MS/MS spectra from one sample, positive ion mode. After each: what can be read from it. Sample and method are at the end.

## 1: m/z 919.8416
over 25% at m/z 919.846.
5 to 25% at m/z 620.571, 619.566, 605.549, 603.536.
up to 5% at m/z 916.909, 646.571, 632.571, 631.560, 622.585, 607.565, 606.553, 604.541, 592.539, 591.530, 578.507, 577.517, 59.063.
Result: Ion formula C57H111N2O6+; adduct and structure open. This ion alone may not settle the call. Retention time: 654 s.
Assigned peaks: 919.846 precursor; 631.560 C36H75N2O6+; 607.565 C39H75O4+; 603.536 C39H71O4+; 591.530 C33H71N2O6+

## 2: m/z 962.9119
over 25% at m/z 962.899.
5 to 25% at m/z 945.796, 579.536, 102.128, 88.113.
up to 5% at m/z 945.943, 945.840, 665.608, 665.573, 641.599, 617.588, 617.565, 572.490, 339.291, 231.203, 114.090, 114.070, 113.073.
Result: Ion formula C61H120NO6+; adduct and structure open. Class: Glycerolipids. Retention time: 654 s.
Assigned peaks: 617.588 C41H77O3+; 579.536 C37H71O4+; 572.490 C33H66NO6+; 339.291 C21H39O3+

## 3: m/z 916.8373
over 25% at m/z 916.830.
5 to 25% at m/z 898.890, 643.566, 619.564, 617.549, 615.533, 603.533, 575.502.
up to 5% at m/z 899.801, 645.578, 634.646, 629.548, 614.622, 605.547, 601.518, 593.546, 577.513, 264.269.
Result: triacylglycerol; TG 55:3; C58H106O6; [M+NH4]+. Retention time: 652 s.
Assigned peaks: 916.830 precursor; 899.801 C58H107O6+ loss of NH3; 645.578 C42H77O4+; 643.566 C42H75O4+; 634.646 C42H84NO2+; 629.548 C41H73O4+; 619.564 C40H75O4+; 617.549 C40H73O4+; 615.533 C40H71O4+; 614.622 C42H80NO+; 605.547 C39H73O4+; 603.533 C39H71O4+; 601.518 C39H69O4+; 575.502 C37H67O4+; 264.269 C18H34N+

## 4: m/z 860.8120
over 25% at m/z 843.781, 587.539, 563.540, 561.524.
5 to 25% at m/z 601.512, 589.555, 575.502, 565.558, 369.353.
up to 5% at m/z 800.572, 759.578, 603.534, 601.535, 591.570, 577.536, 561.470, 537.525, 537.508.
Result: Likely formula C55H102O5 ([M+NH4]+, ion C55H106NO5+). Class: Glycerolipids. Retention time: 651 s.
Assigned peaks: 843.781 C55H103O5+ loss of NH3; 589.555 C39H73O3+; 587.539 C39H71O3+; 575.502 C37H67O4+; 565.558 C37H73O3+; 563.540 C37H71O3+; 561.524 C37H69O3+; 369.353 C27H45+

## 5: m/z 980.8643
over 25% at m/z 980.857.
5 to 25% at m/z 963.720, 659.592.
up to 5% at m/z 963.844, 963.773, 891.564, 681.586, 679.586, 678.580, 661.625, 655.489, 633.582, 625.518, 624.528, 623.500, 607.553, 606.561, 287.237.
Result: triacylglycerol; TG 60:6; C63H110O6; [M+NH4]+. Retention time: 655 s.
Assigned peaks: 980.857 precursor; 963.844 C63H111O6+ loss of NH3; 681.586 C45H77O4+; 679.586 C42H79O6+; 661.625 C47H81O+; 655.489 C41H67O6+; 633.582 C41H77O4+; 625.518 C41H69O4+; 623.500 C41H67O4+; 606.561 C42H72NO+; 287.237 C20H31O+

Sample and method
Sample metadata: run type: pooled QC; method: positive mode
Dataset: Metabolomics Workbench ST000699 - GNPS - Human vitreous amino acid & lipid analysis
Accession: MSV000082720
